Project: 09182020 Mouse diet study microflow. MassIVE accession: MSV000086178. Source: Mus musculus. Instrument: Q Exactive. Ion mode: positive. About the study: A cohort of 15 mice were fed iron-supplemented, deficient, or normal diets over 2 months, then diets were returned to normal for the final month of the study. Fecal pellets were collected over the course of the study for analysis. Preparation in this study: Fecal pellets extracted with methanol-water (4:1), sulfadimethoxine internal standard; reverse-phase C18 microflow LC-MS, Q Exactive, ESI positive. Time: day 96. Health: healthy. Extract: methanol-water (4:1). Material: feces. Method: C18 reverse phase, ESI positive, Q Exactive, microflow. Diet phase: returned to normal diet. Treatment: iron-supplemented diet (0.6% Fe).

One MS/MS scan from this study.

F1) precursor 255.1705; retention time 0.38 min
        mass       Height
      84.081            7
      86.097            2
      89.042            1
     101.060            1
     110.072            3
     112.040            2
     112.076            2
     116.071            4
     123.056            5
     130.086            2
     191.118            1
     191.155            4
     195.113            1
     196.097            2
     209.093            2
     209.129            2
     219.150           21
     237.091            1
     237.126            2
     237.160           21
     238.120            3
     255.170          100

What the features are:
F1 (255.1705): Ion C13H23N2O3+; neutral C13H22N2O3, RDBE 4; structure open.
Peaks:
84.081 = C5H10N+
86.097 = C5H12N+
101.060 = C5H9O2+
112.040 = C5H6NO2+
112.076 = C6H10NO+
116.071 = C5H10NO2+
123.056 = C6H7N2O+
130.086 = C6H12NO2+
191.118 = C11H15N2O+ loss of C2H8O2
191.155 = C12H19N2+ loss of CH2O2 + H2O
195.113 = C10H15N2O2+ loss of C3H8O
196.097 = C10H14NO3+ loss of C3H9N
209.129 = C11H17N2O2+ loss of C2H6O
219.150 = C13H19N2O+ loss of 2 H2O
237.160 = C13H21N2O2+ loss of H2O
255.170 = C13H23N2O3+ precursor
